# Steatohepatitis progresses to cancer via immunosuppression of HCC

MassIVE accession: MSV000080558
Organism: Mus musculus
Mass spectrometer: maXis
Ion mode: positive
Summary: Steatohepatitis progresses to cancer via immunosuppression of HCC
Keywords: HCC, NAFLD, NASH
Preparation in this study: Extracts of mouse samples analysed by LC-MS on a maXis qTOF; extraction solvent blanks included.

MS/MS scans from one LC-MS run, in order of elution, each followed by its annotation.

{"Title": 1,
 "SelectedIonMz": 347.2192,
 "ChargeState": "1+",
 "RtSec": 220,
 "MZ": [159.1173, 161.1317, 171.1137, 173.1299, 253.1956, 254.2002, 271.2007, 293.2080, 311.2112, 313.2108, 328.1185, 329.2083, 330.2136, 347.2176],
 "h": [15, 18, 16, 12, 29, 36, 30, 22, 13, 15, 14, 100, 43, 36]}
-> Tentative composition C21H31O4+. (p = 0.79).
Assigned peaks: 347.2176 C21H31O4+ (precursor); 329.2083 C21H29O3+ (loss of H2O); 293.2080 C18H29O3+ (loss of C3H2O); 271.2007 C19H27O+ (loss of C2H4O3); 173.1299 C13H17+ (loss of C8H14O4); 171.1137 C13H15+ (loss of C8H16O4); 161.1317 C12H17+ (loss of C9H14O4)

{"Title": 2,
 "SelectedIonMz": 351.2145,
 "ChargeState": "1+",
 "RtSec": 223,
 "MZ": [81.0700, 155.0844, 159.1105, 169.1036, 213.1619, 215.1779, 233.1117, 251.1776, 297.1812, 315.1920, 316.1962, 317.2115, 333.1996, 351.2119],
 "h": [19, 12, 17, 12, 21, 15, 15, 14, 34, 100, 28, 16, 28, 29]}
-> Ion formula C20H31O5+; adduct and structure open. (p = 0.98).
Assigned peaks: 351.2119 C20H31O5+ (precursor); 333.1996 C20H29O4+ (loss of H2O); 315.1920 C20H27O3+ (loss of 2 H2O); 297.1812 C20H25O2+ (loss of 3 H2O); 251.1776 C19H23+ (loss of CH8O5); 215.1779 C16H23+ (loss of C4H8O5); 213.1619 C16H21+ (loss of C4H10O5); 155.0844 C12H11+ (loss of C8H20O5); 81.0700 C6H9+

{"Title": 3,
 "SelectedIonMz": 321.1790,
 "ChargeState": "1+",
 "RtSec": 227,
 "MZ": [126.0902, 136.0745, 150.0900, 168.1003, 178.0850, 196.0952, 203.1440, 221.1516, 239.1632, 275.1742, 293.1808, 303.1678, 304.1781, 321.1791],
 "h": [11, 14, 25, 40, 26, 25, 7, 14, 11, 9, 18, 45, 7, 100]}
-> C17H25N2O4+; most likely C17H24N2O4 as [M+H]+. No structure assigned. (p = 0.72).
Assigned peaks: 321.1791 C17H25N2O4+ (precursor); 303.1678 C17H23N2O3+ (loss of H2O); 293.1808 C16H25N2O3+ (loss of CO); 275.1742 C16H23N2O2+ (loss of CH2O2); 239.1632 C14H23O3+ (loss of C3H2N2O); 221.1516 C14H21O2+ (loss of C3H4N2O2); 196.0952 C10H14NO3+ (loss of C7H11NO); 178.0850 C10H12NO2+ (loss of C7H13NO2); 168.1003 C9H14NO2+ (loss of C8H11NO2); 150.0900 C9H12NO+ (loss of C8H13NO3); 136.0745 C8H10NO+ (loss of C9H15NO3); 126.0902 C7H12NO+ (loss of C10H13NO3)

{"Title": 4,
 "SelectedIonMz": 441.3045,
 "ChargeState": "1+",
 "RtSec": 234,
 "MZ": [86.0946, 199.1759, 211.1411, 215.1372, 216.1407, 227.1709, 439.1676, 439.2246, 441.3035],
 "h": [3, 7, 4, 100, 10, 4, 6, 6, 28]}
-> C22H41N4O5+; most likely C22H40N4O5 as [M+H]+. No structure assigned. Class: Polypeptides. (p = 0.94).
Assigned peaks: 441.3035 C22H41N4O5+ (precursor); 215.1372 C10H19N2O3+
Candidates for C22H40N4O5 [M+H]+, with the chance of each: CC(C)CC(N)C(=O)NC(CC(C)C)C(=O)N1CCCC1C(=O)NC(C(=O)O)C(C)C (in silico) 0.05; CCC(C)C(NC(=O)C(N)CC(C)C)C(=O)N1CCCC1C(=O)NC(C(=O)O)C(C)C (in silico) 0.03; CCC(C)C(N)C(=O)NC(CC(C)C)C(=O)N1CCCC1C(=O)NC(C(=O)O)C(C)C (in silico) 0.03; none of these 0.89

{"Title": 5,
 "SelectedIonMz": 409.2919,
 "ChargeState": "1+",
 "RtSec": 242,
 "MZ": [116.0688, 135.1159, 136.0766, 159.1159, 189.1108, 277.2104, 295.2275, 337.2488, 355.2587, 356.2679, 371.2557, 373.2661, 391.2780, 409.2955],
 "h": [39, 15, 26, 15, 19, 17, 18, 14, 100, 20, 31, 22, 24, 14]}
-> Ion formula C24H41O5+; adduct and structure open. Class: Steroids and steroid derivatives. (p = 0.91).
Assigned peaks: 409.2955 C24H41O5+ (precursor); 391.2780 C24H39O4+ (loss of H2O); 355.2587 C24H35O2+ (loss of 3 H2O); 337.2488 C24H33O+ (loss of H8O4); 189.1108 C9H17O4+; 159.1159 C12H15+; 135.1159 C10H15+
Candidates for C24H40O5 [M+H]+, with the chance of each: Muricholic acid, CC(CCC(=O)O)C1CCC2C3C(O)C(O)C4CC(O)CCC4(C)C3CCC12C 0.07; 1,3,12-Trihydroxycholan-24-oic acid, CC(CCC(=O)O)C1CCC2C3CCC4CC(O)CC(O)C4(C)C3CC(O)C12C 0.03; none of these 0.90

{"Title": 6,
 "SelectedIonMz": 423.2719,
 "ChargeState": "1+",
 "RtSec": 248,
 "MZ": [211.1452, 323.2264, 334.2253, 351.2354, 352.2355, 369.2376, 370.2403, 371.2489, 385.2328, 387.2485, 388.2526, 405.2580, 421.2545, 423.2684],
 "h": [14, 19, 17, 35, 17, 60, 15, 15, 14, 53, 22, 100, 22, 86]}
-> Ion formula C24H39O6+; adduct and structure open. (p = 0.92).
Assigned peaks: 423.2684 C24H39O6+ (precursor); 405.2580 C24H37O5+ (loss of H2O); 387.2485 C24H35O4+ (loss of 2 H2O); 369.2376 C24H33O3+ (loss of 3 H2O); 211.1452 C16H19+

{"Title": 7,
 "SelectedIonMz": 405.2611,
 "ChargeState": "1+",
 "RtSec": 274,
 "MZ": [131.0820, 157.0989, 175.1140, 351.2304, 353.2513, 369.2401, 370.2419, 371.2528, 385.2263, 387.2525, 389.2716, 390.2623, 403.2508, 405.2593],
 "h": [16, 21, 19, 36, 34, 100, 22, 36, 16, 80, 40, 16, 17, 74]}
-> Ion formula C24H37O5+; adduct and structure open. Class: Steroids and steroid derivatives. May be an in-source fragment. (p = 0.97).
Assigned peaks: 405.2593 C24H37O5+ (precursor); 387.2525 C24H35O4+ (loss of H2O); 369.2401 C24H33O3+ (loss of 2 H2O); 351.2304 C24H31O2+ (loss of 3 H2O); 157.0989 C12H13+

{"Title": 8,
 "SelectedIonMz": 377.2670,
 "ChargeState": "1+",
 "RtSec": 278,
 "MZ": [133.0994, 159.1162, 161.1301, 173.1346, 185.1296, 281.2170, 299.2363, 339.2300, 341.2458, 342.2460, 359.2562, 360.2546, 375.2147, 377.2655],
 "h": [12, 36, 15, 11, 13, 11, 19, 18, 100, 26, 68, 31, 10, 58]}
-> Ion formula C23H37O4+; adduct and structure open. (p = 0.98).
Assigned peaks: 377.2655 C23H37O4+ (precursor); 359.2562 C23H35O3+ (loss of H2O); 341.2458 C23H33O2+ (loss of 2 H2O); 299.2363 C21H31O+ (loss of C2H6O3); 185.1296 C14H17+ (loss of C9H20O4); 161.1301 C12H17+; 159.1162 C12H15+; 133.0994 C10H13+

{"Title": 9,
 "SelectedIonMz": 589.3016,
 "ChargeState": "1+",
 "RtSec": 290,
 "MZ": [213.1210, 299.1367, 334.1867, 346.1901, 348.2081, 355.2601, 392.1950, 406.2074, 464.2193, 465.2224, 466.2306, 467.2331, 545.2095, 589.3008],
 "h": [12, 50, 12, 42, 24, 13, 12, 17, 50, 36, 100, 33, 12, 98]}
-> C33H41N4O6+; most likely C33H40N4O6 as [M+H]+. No structure assigned. (p = 0.91).
Assigned peaks: 589.3008 C33H41N4O6+ (precursor); 465.2224 C28H33O6+ (loss of C5H8N4); 464.2193 C31H30NO3+ (loss of C2H11N3O3); 406.2074 C24H28N3O3+ (loss of C9H13NO3); 355.2601 C24H35O2+; 348.2081 C15H30N3O6+; 346.1901 C22H24N3O+; 334.1867 C21H24N3O+; 299.1367 C17H19N2O3+; 213.1210 C10H17N2O3+
Candidates for C33H40N4O6 [M+H]+, with the chance of each: CC=C1C(=CC2=NC(=Cc3[nH]c(CC4NC(=O)C(CC)=C4C)c(C)c3CCC(=O)O)C(CCC(=O)O)=C2C)NC(=O)C1C (in silico) 0.12; none of these 0.88

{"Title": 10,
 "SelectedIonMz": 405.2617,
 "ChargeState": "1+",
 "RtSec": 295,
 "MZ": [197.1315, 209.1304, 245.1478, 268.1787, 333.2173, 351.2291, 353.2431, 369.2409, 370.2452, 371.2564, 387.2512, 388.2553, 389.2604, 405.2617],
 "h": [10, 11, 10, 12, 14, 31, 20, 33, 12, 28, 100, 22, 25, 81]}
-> Ion formula C24H37O5+; adduct and structure open. Class: Steroids and steroid derivatives. (p = 1.00).
Assigned peaks: 405.2617 C24H37O5+ (precursor); 387.2512 C24H35O4+ (loss of H2O); 369.2409 C24H33O3+ (loss of 2 H2O); 351.2291 C24H31O2+ (loss of 3 H2O); 333.2173 C24H29O+ (loss of H8O4); 209.1304 C16H17+ (loss of C8H20O5); 197.1315 C15H17+

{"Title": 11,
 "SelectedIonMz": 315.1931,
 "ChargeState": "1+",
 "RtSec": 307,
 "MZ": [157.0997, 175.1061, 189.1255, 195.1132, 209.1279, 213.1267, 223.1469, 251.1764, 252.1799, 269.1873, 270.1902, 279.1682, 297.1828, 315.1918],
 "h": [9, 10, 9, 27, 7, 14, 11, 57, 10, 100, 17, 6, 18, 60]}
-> Ion formula C20H27O3+; adduct and structure open. Class: Prenol lipids. (p = 1.00).
Assigned peaks: 315.1918 C20H27O3+ (precursor); 297.1828 C20H25O2+ (loss of H2O); 269.1873 C19H25O+ (loss of CH2O2); 251.1764 C19H23+ (loss of CH2O2 + H2O); 223.1469 C17H19+ (loss of C3H8O3); 213.1267 C15H17O+ (loss of C5H10O2); 195.1132 C15H15+ (loss of C5H12O3); 189.1255 C13H17O+ (loss of C7H10O2); 157.0997 C12H13+ (loss of C8H14O3)

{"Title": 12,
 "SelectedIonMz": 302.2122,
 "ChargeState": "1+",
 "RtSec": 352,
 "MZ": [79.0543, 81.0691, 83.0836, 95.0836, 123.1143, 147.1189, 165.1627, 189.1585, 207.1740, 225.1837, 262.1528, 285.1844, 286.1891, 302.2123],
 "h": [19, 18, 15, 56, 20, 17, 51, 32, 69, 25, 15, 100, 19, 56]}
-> Ion formula C16H32NO2S+; adduct and structure open. (p = 0.97).
Assigned peaks: 302.2123 C16H32NO2S+ (precursor); 285.1844 C16H29O2S+ (loss of NH3); 225.1837 C14H25O2+ (loss of C2H7NS); 207.1740 C14H23O+ (loss of C2H9NOS); 165.1627 C12H21+ (loss of C4H11NO2S); 147.1189 C8H19S+ (loss of C8H13NO2); 123.1143 C9H15+ (loss of C7H17NO2S); 95.0836 C7H11+; 83.0836 C6H11+; 81.0691 C6H9+; 79.0543 C6H7+

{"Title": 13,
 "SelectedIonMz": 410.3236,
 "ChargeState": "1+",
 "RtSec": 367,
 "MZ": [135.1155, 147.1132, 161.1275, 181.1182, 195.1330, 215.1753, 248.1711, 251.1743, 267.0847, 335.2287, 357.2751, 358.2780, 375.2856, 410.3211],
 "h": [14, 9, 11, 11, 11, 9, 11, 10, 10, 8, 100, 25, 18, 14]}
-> Ion formula C24H44NO4+; adduct and structure open. (p = 0.96).
Assigned peaks: 410.3211 C24H44NO4+ (precursor); 375.2856 C24H39O3+ (loss of H2O + NH3); 357.2751 C24H37O2+ (loss of 2 H2O + NH3); 215.1753 C16H23+ (loss of C8H21NO4); 135.1155 C10H15+
Candidates for C24H40O4 [M+NH4]+, with the chance of each: ChenoDeoxyCholic acid, CC(CCC(=O)O)C1CCC2C3C(O)CC4CC(O)CCC4(C)C3CCC12C 0.10; CC(CC(O)C(=O)O)C1CCC2C3CCC4CC(O)CCC4(C)C3CCC12C 0.04; none of these 0.86

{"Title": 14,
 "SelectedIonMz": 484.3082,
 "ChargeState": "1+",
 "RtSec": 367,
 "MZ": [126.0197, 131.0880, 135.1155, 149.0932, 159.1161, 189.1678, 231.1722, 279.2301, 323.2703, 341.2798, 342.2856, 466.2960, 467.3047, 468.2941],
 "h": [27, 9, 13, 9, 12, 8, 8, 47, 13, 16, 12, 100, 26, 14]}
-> Taurolithocholic acid, CC(CCC(=O)NCCS(=O)(=O)O)C1CCC2C3CCC4CC(O)CCC4(C)C3CCC12C or a close isomer (C26H45NO5S, [M+H]+). Class: Steroids and steroid derivatives. (p = 0.96).
Assigned peaks: 466.2960 C26H44NO4S+ (loss of H2O); 341.2798 C24H37O+ (loss of C2H9NO4S); 323.2703 C24H35+ (loss of C2H11NO5S); 279.2301 C18H31O2+; 231.1722 C16H23O+; 159.1161 C12H15+; 149.0932 C10H13O+; 135.1155 C10H15+; 131.0880 C7H15S+; 126.0197 C2H8NO3S+
Candidates for C26H45NO5S [M+H]+, with the chance of each: Taurolithocholic acid, CC(CCC(=O)NCCS(=O)(=O)O)C1CCC2C3CCC4CC(O)CCC4(C)C3CCC12C 0.48; CC(CCC(=O)NCCS(=O)(=O)O)C1CCC2C3C(O)CC4CCCCC4(C)C3CCC12C 0.05; CCOS(=O)(=O)NC(=O)CCC(C)C1CCC2C3CCC4CC(O)CCC4(C)C3CCC12C 0.03; none of these 0.44

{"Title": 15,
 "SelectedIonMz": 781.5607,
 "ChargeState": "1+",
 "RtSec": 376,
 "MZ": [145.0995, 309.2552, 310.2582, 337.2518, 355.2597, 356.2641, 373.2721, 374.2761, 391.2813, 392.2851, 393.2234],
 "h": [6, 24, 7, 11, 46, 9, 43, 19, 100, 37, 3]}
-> Ion formula C48H77O8+; adduct and structure open. Class: Steroids and steroid derivatives. (p = 1.00).
Assigned peaks: 391.2813 C24H39O4+; 373.2721 C24H37O3+; 355.2597 C24H35O2+; 309.2552 C23H33+; 145.0995 C11H13+

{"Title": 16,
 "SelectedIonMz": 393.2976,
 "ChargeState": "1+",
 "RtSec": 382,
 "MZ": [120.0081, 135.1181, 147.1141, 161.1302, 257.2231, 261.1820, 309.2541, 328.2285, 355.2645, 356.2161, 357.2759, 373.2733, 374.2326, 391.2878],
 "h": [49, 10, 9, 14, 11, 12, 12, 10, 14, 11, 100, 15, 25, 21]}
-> Ion formula C24H41O4+; adduct and structure open. Class: Steroids and steroid derivatives. (p = 0.99).
Assigned peaks: 357.2759 C24H37O2+ (loss of 2 H2O); 309.2541 C23H33+ (loss of CH8O4); 261.1820 C17H25O2+ (loss of C7H16O2); 257.2231 C19H29+ (loss of C5H12O4); 161.1302 C12H17+; 147.1141 C11H15+
Candidates for C24H40O4 [M+H]+, with the chance of each: Deoxycholic acid, CC(CCC(=O)O)C1CCC2C3CCC4CC(O)CCC4(C)C3CC(O)C12C 0.07; 11beta,12beta-Dihydroxy-5beta-cholan-24-oic Acid, CC(CCC(=O)O)C1CCC2C3CCC4CCCCC4(C)C3C(O)C(O)C12C 0.03; none of these 0.90

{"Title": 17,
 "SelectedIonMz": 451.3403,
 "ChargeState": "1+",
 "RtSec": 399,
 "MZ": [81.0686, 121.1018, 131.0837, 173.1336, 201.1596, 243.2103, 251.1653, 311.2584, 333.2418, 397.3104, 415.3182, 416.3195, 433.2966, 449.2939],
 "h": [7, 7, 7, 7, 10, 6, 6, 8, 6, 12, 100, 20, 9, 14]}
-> Ion formula C27H47O5+; adduct and structure open. Class: Steroids and steroid derivatives. (p = 0.95).
Assigned peaks: 415.3182 C27H43O3+ (loss of 2 H2O); 333.2418 C21H33O3+ (loss of C6H14O2); 243.2103 C18H27+; 131.0837 C10H11+; 81.0686 C6H9+
Candidates for C27H46O5 [M+H]+, with the chance of each: COCCOC(=O)CCC(C)C1CCC2C3C(O)CC4CC(O)CCC4(C)C3CCC12C 0.10; none of these 0.90

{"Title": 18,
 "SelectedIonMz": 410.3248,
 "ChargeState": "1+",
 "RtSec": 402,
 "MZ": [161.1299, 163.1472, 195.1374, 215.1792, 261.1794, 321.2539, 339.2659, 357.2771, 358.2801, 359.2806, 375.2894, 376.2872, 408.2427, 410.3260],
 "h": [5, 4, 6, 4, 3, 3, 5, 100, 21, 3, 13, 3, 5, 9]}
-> [M+NH4]+ of C24H40O4. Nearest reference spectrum Deoxycholic acid, CC(CCC(=O)O)C1CCC2C3CCC4CC(O)CCC4(C)C3CC(O)C12C; the fit is partial, so an isomer is as likely. Ambiguous: ChenoDeoxyCholic acid (CC(CCC(=O)O)C1CCC2C3C(O)CC4CC(O)CCC4(C)C3CCC12C) fits too.
Assigned peaks: 410.3260 C24H44NO4+ (precursor); 375.2894 C24H39O3+ (loss of H2O + NH3); 357.2771 C24H37O2+ (loss of 2 H2O + NH3); 339.2659 C24H35O+ (loss of H9NO3); 321.2539 C24H33+ (loss of H11NO4); 215.1792 C16H23+ (loss of C8H21NO4); 195.1374 C12H19O2+; 163.1472 C12H19+; 161.1299 C12H17+

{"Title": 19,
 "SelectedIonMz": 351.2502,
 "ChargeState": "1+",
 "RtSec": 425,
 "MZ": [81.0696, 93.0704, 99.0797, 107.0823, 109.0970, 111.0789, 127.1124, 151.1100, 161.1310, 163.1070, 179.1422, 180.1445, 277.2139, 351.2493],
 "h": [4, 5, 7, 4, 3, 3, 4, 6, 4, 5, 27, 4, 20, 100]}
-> Tentative composition C21H35O4+. (p = 0.84).
Assigned peaks: 351.2493 C21H35O4+ (precursor); 277.2139 C18H29O2+ (loss of C3H6O2); 179.1422 C12H19O+ (loss of C9H16O3); 161.1310 C12H17+ (loss of C9H18O4); 151.1100 C10H15O+; 111.0789 C7H11O+; 99.0797 C6H11O+; 93.0704 C7H9+; 81.0696 C6H9+

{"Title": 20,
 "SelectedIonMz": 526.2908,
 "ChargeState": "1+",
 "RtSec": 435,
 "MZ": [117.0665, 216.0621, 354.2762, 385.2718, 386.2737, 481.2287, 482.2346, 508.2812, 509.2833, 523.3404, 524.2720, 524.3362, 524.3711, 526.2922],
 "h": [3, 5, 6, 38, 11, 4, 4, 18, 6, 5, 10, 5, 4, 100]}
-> Ion formula C27H45NO7P+; adduct and structure open. Class: Glycerophospholipids. (p = 1.00).
Assigned peaks: 526.2922 C27H45NO7P+ (precursor); 508.2812 C27H43NO6P+ (loss of H2O); 481.2287 C25H38O7P+ (loss of C2H7N); 385.2718 C25H37O3+ (loss of C2H8NO4P)

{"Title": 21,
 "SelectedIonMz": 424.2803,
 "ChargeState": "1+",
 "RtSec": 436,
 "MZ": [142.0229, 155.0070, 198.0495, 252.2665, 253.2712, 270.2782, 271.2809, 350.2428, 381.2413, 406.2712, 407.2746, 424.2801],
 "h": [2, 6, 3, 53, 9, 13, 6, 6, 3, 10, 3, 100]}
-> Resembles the [M+H]+ spectrum of LPE O-16:1 (m/z 438.2979); the precursor differs by -CH2. Ion C20H43NO6P+, neutral C20H42NO6P. The scaffold is a hypothesis.
Assigned peaks: 424.2801 C20H43NO6P+ (precursor); 406.2712 C20H41NO5P+ (loss of H2O); 350.2428 C17H37NO4P+ (loss of C3H6O2); 270.2782 C17H36NO+ (loss of C3H7O5P); 252.2665 C17H34N+ (loss of C3H9O6P)

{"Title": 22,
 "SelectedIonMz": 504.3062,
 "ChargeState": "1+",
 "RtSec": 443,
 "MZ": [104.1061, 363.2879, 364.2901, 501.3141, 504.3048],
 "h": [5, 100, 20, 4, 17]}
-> Fragments are those of a lysophosphatidylethanolamine. Mass fits LPE 20:3, C25H46NO7P, as [M+H]+. Double-bond position and branching are not determined.
Assigned peaks: 504.3048 C25H47NO7P+ (precursor); 363.2879 C23H39O3+ (loss of C2H8NO4P)

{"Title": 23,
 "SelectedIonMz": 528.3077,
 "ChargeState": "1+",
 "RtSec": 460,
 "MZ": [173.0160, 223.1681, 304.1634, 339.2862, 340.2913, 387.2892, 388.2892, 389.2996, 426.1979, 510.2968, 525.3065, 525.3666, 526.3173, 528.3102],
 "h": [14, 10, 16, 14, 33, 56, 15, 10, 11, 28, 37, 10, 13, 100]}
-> Precursor ion composition C27H47NO7P+; no structure assigned.
Assigned peaks: 510.2968 C27H45NO6P+ (loss of H2O); 426.1979 C21H33NO6P+ (loss of C6H14O); 389.2996 C25H41O3+ (loss of C2H6NO4P); 387.2892 C25H39O3+ (loss of C2H8NO4P); 339.2862 C21H39O3+ (loss of C6H8NO4P); 304.1634 C14H27NO4P+; 223.1681 C14H23O2+

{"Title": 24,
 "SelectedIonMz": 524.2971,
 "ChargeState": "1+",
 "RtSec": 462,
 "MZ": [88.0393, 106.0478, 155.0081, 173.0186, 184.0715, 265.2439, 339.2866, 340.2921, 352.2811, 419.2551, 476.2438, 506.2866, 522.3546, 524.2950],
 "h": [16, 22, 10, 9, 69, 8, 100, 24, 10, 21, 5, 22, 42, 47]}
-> C24H47NO9P+; most likely C24H46NO9P as [M+H]+. No structure assigned. (p = 0.99).
Assigned peaks: 524.2950 C24H47NO9P+ (precursor); 506.2866 C24H45NO8P+ (loss of H2O); 419.2551 C21H40O6P+ (loss of C3H7NO3); 352.2811 C21H38NO3+ (loss of C3H9O6P); 339.2866 C21H39O3+ (loss of C3H8NO6P); 184.0715 C5H15NO4P+; 173.0186 C3H10O6P+; 155.0081 C3H8O5P+; 106.0478 C3H8NO3+; 88.0393 C3H6NO2+

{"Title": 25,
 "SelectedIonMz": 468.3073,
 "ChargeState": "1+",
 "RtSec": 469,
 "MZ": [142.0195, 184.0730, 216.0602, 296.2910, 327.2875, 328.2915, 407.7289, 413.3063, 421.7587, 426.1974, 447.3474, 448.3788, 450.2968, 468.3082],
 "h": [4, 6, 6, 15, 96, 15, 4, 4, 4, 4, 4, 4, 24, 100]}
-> Ion formula C22H47NO7P+; adduct and structure open. Class: Glycerophospholipids. (p = 0.99).
Assigned peaks: 468.3082 C22H47NO7P+ (precursor); 450.2968 C22H45NO6P+ (loss of H2O); 327.2875 C20H39O3+ (loss of C2H8NO4P); 296.2910 C19H38NO+ (loss of C3H9O6P); 216.0602 C5H15NO6P+

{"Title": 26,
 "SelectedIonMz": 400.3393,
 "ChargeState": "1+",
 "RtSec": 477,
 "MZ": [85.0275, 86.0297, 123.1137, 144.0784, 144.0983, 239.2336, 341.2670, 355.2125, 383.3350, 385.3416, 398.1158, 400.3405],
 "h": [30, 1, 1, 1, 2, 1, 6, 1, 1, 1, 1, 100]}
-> Ion formula C23H46NO4+; adduct and structure open. Class: Fatty Acyls. (p = 1.00).
Assigned peaks: 400.3405 C23H46NO4+ (precursor); 341.2670 C20H37O4+ (loss of C3H9N); 239.2336 C16H31O+ (loss of C7H15NO3); 144.0784 C10H10N+; 85.0275 C4H5O2+

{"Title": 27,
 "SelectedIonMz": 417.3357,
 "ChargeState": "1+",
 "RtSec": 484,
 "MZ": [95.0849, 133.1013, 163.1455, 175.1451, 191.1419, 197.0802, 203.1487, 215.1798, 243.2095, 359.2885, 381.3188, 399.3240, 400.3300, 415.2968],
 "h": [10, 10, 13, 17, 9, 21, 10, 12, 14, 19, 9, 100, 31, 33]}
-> Ion formula C27H45O3+; adduct and structure open. Class: Steroids and steroid derivatives. (p = 0.99).
Assigned peaks: 399.3240 C27H43O2+ (loss of H2O); 359.2885 C24H39O2+ (loss of C3H6O); 243.2095 C18H27+ (loss of C9H18O3); 191.1419 C13H19O+; 175.1451 C13H19+; 163.1455 C12H19+; 133.1013 C10H13+; 95.0849 C7H11+

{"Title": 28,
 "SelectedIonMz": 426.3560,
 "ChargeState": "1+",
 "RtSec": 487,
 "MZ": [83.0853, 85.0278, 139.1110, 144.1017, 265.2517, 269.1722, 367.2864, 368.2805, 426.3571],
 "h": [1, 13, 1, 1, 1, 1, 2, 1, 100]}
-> Ion formula C25H48NO4+; adduct and structure open. Class: Fatty Acyls. (p = 1.00).
Assigned peaks: 426.3571 C25H48NO4+ (precursor); 269.1722 C15H25O4+ (loss of C10H23N); 265.2517 C18H33O+ (loss of C7H15NO3); 144.1017 C7H14NO2+; 139.1110 C9H15O+; 85.0278 C4H5O2+; 83.0853 C6H11+

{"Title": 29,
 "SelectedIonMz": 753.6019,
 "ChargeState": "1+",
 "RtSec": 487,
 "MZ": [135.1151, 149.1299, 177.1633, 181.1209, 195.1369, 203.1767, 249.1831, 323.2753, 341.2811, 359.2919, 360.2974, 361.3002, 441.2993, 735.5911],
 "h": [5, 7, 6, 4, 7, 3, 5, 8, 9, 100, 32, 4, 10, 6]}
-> Ion formula C48H81O6+; adduct and structure open. (p = 1.00).
Assigned peaks: 735.5911 C48H79O5+ (loss of H2O); 441.2993 C28H41O4+; 359.2919 C24H39O2+; 341.2811 C24H37O+; 249.1831 C16H25O2+; 195.1369 C12H19O2+; 177.1633 C13H21+; 149.1299 C11H17+; 135.1151 C10H15+

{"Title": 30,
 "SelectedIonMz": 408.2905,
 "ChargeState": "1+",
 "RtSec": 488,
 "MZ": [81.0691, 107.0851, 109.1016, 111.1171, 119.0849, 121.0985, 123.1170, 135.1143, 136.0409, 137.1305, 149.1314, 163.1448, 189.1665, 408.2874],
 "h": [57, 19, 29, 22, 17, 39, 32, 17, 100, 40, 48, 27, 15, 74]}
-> C24H42NO2S+; most likely C24H41NO2S as [M+H]+. No structure assigned. Class: Prenol lipids. (p = 0.92).
Assigned peaks: 408.2874 C24H42NO2S+ (precursor); 189.1665 C11H25S+; 149.1314 C11H17+; 137.1305 C10H17+; 136.0409 C4H10NO2S+; 135.1143 C10H15+; 123.1170 C9H15+; 121.0985 C9H13+; 119.0849 C9H11+; 111.1171 C8H15+; 109.1016 C8H13+; 107.0851 C8H11+; 81.0691 C6H9+
Candidates for C24H41NO2S [M+H]+, with the chance of each: COC(=O)C(N)CSCC=C(C)CCC=C(C)CCC=C(C)CCC=C(C)C 0.33; COC(=O)C(CS)NCC=C(C)CCC=C(C)CCC=C(C)CCC=C(C)C 0.05; COC(=O)C(N)CSC(C=C(C)CCC=C(C)C)CC=C(C)CCC=C(C)C 0.03; none of these 0.59

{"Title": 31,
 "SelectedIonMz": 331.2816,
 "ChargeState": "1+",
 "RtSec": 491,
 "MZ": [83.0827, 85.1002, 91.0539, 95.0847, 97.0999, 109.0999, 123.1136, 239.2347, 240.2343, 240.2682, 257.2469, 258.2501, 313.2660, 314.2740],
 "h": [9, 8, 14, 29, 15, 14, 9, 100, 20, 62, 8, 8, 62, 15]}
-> C19H39O4+; most likely C19H38O4 as [M+H]+. No structure assigned. (p = 0.92).
Assigned peaks: 257.2469 C16H33O2+ (loss of C3H6O2); 239.2347 C16H31O+ (loss of C3H8O3); 109.0999 C8H13+; 97.0999 C7H13+; 95.0847 C7H11+; 91.0539 C7H7+; 85.1002 C6H13+

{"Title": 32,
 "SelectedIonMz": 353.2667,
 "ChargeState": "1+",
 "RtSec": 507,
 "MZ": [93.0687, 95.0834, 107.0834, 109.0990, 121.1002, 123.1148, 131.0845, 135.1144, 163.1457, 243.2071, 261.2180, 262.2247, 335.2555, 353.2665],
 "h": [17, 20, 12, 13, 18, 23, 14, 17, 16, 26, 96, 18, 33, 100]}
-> Ion formula C21H37O4+; adduct and structure open. (p = 1.00).
Assigned peaks: 353.2665 C21H37O4+ (precursor); 335.2555 C21H35O3+ (loss of H2O); 261.2180 C18H29O+ (loss of C3H8O3); 243.2071 C18H27+ (loss of C3H10O4); 163.1457 C12H19+ (loss of C9H18O4); 135.1144 C10H15+; 131.0845 C10H11+; 123.1148 C9H15+; 121.1002 C9H13+; 109.0990 C8H13+; 107.0834 C8H11+; 95.0834 C7H11+; 93.0687 C7H9+

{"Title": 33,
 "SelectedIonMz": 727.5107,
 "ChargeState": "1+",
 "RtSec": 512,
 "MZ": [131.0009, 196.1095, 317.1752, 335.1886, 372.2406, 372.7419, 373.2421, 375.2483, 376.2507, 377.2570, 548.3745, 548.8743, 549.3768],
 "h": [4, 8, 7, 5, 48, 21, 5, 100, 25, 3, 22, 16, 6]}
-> Ion formula C42H72NaO8+; adduct and structure open. (p = 0.96)
